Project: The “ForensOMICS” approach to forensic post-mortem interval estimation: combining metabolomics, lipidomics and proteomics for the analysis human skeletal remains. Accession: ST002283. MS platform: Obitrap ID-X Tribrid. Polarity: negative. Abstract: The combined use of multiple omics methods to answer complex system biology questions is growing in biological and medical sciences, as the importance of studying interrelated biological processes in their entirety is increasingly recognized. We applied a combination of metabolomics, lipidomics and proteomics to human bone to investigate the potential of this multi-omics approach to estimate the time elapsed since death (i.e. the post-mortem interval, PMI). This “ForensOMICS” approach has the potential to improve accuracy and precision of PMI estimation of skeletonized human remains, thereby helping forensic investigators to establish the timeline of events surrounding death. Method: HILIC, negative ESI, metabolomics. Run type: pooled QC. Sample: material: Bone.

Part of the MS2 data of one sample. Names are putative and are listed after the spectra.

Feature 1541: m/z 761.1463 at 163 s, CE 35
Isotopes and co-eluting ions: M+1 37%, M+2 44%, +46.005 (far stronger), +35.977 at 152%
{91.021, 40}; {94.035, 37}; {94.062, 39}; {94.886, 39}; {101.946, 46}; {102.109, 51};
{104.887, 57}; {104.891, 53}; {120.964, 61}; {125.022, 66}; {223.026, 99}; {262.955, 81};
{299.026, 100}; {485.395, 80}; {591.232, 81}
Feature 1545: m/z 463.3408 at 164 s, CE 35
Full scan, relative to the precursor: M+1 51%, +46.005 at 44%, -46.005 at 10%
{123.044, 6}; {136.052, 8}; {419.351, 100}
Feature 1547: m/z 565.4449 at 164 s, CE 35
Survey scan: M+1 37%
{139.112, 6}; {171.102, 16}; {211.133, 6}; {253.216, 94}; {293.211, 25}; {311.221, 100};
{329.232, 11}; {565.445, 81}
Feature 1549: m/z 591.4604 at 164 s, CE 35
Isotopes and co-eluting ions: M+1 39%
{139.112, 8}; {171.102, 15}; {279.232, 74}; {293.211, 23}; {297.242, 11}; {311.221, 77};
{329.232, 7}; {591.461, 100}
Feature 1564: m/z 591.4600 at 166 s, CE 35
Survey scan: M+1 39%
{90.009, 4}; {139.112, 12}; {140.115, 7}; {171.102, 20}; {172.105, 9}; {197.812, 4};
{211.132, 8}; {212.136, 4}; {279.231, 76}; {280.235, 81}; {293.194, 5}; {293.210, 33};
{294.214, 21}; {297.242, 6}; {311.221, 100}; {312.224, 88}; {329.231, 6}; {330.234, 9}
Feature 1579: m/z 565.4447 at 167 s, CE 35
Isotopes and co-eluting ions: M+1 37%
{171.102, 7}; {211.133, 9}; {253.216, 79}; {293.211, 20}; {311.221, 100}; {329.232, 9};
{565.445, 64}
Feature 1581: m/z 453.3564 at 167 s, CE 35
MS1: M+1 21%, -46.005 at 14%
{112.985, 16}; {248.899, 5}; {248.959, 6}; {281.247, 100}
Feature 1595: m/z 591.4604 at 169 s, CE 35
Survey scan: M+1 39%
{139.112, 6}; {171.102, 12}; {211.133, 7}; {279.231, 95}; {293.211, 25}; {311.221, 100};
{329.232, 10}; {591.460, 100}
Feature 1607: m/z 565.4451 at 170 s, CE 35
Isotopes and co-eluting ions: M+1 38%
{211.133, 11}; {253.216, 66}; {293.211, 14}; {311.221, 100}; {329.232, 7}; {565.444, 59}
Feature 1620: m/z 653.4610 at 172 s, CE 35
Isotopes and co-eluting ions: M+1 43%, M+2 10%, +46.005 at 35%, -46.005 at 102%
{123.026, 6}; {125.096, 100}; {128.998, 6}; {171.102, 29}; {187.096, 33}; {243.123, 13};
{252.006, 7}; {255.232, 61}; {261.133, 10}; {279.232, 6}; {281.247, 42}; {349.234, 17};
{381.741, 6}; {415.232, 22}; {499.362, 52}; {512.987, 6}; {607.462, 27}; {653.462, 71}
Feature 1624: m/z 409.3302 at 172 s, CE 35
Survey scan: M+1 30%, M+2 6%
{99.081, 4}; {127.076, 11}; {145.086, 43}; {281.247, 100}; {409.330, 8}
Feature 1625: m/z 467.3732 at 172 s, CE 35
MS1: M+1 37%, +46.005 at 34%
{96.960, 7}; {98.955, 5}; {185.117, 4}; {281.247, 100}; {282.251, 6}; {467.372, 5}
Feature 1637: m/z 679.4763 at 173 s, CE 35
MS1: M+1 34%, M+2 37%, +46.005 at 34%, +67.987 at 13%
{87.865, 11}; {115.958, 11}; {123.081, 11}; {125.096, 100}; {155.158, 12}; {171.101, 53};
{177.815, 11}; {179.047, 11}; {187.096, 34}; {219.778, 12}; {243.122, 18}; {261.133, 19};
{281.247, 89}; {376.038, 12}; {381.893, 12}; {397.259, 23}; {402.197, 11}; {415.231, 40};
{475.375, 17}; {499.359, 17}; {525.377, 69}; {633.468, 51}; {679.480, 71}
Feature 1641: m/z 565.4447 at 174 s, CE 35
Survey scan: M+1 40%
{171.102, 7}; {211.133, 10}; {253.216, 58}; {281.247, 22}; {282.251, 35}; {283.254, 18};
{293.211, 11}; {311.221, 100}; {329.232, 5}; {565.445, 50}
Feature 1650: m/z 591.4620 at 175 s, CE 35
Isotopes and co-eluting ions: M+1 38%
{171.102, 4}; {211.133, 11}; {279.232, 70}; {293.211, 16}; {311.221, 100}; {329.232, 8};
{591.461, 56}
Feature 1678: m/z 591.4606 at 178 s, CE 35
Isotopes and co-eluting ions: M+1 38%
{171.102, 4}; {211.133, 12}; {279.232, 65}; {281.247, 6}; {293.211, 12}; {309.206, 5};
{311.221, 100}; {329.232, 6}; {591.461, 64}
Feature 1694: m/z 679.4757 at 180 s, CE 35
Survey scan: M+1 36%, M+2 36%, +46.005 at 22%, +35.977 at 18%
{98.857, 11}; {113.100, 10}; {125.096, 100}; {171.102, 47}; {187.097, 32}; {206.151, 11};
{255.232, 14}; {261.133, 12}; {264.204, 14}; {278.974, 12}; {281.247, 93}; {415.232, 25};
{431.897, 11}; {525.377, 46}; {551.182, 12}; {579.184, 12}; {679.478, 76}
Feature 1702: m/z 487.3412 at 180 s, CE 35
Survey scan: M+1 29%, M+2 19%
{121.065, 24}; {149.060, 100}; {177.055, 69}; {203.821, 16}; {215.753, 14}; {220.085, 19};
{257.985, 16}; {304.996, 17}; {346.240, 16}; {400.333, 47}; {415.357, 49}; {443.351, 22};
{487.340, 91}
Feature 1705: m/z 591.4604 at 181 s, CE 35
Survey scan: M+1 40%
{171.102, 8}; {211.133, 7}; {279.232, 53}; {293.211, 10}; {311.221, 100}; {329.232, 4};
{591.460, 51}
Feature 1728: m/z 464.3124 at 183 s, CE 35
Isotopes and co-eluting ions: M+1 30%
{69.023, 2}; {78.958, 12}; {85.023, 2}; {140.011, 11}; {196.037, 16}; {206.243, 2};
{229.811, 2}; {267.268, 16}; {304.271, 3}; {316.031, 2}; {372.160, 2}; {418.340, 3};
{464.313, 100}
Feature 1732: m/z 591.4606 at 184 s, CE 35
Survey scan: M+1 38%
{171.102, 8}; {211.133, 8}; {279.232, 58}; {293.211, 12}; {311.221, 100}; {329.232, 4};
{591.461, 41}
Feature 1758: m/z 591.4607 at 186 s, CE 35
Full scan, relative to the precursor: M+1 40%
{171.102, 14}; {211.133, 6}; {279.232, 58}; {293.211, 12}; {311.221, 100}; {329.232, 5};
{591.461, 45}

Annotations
1541 (761.1463): Unknown.
1545 (463.3408): Ion formula C28H47O5-; adduct and structure open. (p = 0.98).
Annotated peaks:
- 123.044: C7H7O2-
- 419.351: C27H47O3- (loss of CO2)
1547 (565.4449): Ion formula C34H61O6-; adduct and structure open. Likely class: Fatty Acyls.
Annotated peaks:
- 139.112: C9H15O-
- 171.102: C9H15O3-
- 211.133: C12H19O3-
- 253.216: C16H29O2-
- 293.211: C18H29O3-
- 311.221: C18H31O4-
- 329.232: C18H33O5-
- 565.445: C34H61O6- precursor
1549 (591.4604): Ion formula C36H63O6-; adduct and structure open.
Annotated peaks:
- 139.112: C9H15O-
- 171.102: C9H15O3-
- 279.232: C18H31O2-
- 293.211: C18H29O3-
- 297.242: C18H33O3-
- 311.221: C18H31O4-
- 329.232: C18H33O5-
- 591.461: C36H63O6- precursor
1564 (591.4600): Ion formula C36H63O6-; adduct and structure open.
Annotated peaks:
- 139.112: C9H15O-
- 171.102: C9H15O3-
- 211.132: C12H19O3-
- 279.231: C18H31O2-
- 293.194: C14H29O6-
- 293.210: C18H29O3-
- 297.242: C18H33O3-
- 311.221: C18H31O4-
- 329.231: C18H33O5-
1579 (565.4447): Ion formula C34H61O6-; adduct and structure open.
Annotated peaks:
- 171.102: C9H15O3-
- 211.133: C12H19O3-
- 253.216: C16H29O2-
- 293.211: C18H29O3-
- 311.221: C18H31O4-
- 329.232: C18H33O5-
- 565.445: C34H61O6- precursor
1581 (453.3564): Ion formula C27H49O5-; adduct and structure open.
Annotated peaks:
- 281.247: C18H33O2-
1595 (591.4604): Ion formula C36H63O6-; adduct and structure open.
Annotated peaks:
- 139.112: C9H15O-
- 171.102: C9H15O3-
- 211.133: C12H19O3-
- 279.231: C18H31O2-
- 293.211: C18H29O3-
- 311.221: C18H31O4-
- 329.232: C18H33O5-
- 591.460: C36H63O6- precursor
1607 (565.4451): Ion formula C34H61O6-; adduct and structure open. (p = 0.98).
Annotated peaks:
- 211.133: C12H19O3-
- 253.216: C16H29O2-
- 293.211: C18H29O3-
- 311.221: C18H31O4-
- 329.232: C18H33O5-
- 565.444: C34H61O6- precursor
1620 (653.4610): Ion formula C37H65O9-; adduct and structure open. Likely class: Glycerolipids.
Annotated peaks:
- 125.096: C8H13O-
- 171.102: C9H15O3-
- 187.096: C9H15O4-
- 243.123: C12H19O5-
- 255.232: C16H31O2-
- 261.133: C12H21O6-
- 279.232: C18H31O2-
- 281.247: C18H33O2-
- 349.234: C21H33O4-
- 415.232: C21H35O8-
- 499.362: C28H51O7-
- 607.462: C36H63O7- (loss of CH2O2)
- 653.462: C37H65O9- precursor
1624 (409.3302): Ion C25H45O4-, likely [M-H]- of C25H46O4; structure open.
Annotated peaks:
- 99.081: C6H11O-
- 127.076: C7H11O2-
- 145.086: C7H13O3-
- 281.247: C18H33O2-
- 409.330: C25H45O4- precursor
1625 (467.3732): Ion C28H51O5-, likely [M-H]- of C28H52O5; structure open.
Annotated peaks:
- 185.117: C10H17O3-
- 281.247: C18H33O2-
- 467.372: C28H51O5- precursor
Possible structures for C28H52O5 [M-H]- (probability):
- CCCCCCCCC=CCCCCCCCC(=O)OC(CCCCCCCO)CC(=O)O (in silico) 5%
- CCCCCCCCC=CCCCCCCCC(=O)OC(CCCCCC(C)O)CC(=O)O (in silico) 3%
- not listed 92%
1637 (679.4763): Ion formula C39H67O9-; adduct and structure open. Likely class: Glycerolipids. (p = 0.98).
Annotated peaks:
- 123.081: C8H11O-
- 125.096: C8H13O-
- 171.101: C9H15O3-
- 187.096: C9H15O4-
- 243.122: C12H19O5-
- 261.133: C12H21O6-
- 281.247: C18H33O2-
- 397.259: C22H37O6-
- 415.231: C21H35O8-
- 475.375: C30H51O4-
- 499.359: C28H51O7-
- 525.377: C30H53O7-
- 633.468: C38H65O7- (loss of CH2O2)
- 679.480: C39H67O9- precursor
1641 (565.4447): Ion formula C34H61O6-; adduct and structure open. Likely class: Fatty Acyls.
Annotated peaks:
- 171.102: C9H15O3-
- 211.133: C12H19O3-
- 253.216: C16H29O2-
- 281.247: C18H33O2-
- 293.211: C18H29O3-
- 311.221: C18H31O4-
- 329.232: C18H33O5-
- 565.445: C34H61O6- precursor
1650 (591.4620): Ion formula C36H63O6-; adduct and structure open. Likely class: Fatty Acyls. (p = 1.00).
Annotated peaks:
- 171.102: C9H15O3-
- 211.133: C12H19O3-
- 279.232: C18H31O2-
- 293.211: C18H29O3-
- 311.221: C18H31O4-
- 329.232: C18H33O5-
- 591.461: C36H63O6- precursor
1678 (591.4606): Ion formula C36H63O6-; adduct and structure open. (p = 1.00).
Annotated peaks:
- 171.102: C9H15O3-
- 211.133: C12H19O3-
- 279.232: C18H31O2-
- 281.247: C18H33O2-
- 293.211: C18H29O3-
- 309.206: C18H29O4-
- 311.221: C18H31O4-
- 329.232: C18H33O5-
- 591.461: C36H63O6- precursor
1694 (679.4757): Ion formula C39H67O9-; adduct and structure open. Likely class: Glycerolipids.
Annotated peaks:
- 125.096: C8H13O-
- 171.102: C9H15O3-
- 187.097: C9H15O4-
- 255.232: C16H31O2-
- 261.133: C12H21O6-
- 281.247: C18H33O2-
- 415.232: C21H35O8-
- 525.377: C30H53O7-
- 679.478: C39H67O9- precursor
1702 (487.3412): Ion C30H47O5-, likely [M-H]- of C30H48O5; structure open.
Annotated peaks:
- 121.065: C8H9O-
- 149.060: C9H9O2-
- 177.055: C10H9O3-
- 415.357: C28H47O2- (loss of C2O3)
- 443.351: C29H47O3- (loss of CO2)
- 487.340: C30H47O5- precursor
1705 (591.4604): Ion formula C36H63O6-; adduct and structure open. Likely class: Fatty Acyls. (p = 1.00).
Annotated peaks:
- 171.102: C9H15O3-
- 211.133: C12H19O3-
- 279.232: C18H31O2-
- 293.211: C18H29O3-
- 311.221: C18H31O4-
- 329.232: C18H33O5-
- 591.460: C36H63O6- precursor
1728 (464.3124): Ion formula C23H47NO6P-; adduct and structure open. Likely class: Glycerophospholipids.
Annotated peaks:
- 78.958: O3P-
- 140.011: C2H7NO4P-
- 196.037: C5H11NO5P-
- 267.268: C18H35O-
- 464.313: C23H47NO6P- precursor
1732 (591.4606): Ion formula C36H63O6-; adduct and structure open. (p = 1.00).
Annotated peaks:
- 171.102: C9H15O3-
- 211.133: C12H19O3-
- 279.232: C18H31O2-
- 293.211: C18H29O3-
- 311.221: C18H31O4-
- 329.232: C18H33O5-
- 591.461: C36H63O6- precursor
1758 (591.4607): Ion formula C36H63O6-; adduct and structure open. (p = 1.00).
Annotated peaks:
- 171.102: C9H15O3-
- 211.133: C12H19O3-
- 279.232: C18H31O2-
- 293.211: C18H29O3-
- 311.221: C18H31O4-
- 329.232: C18H33O5-
- 591.461: C36H63O6- precursor
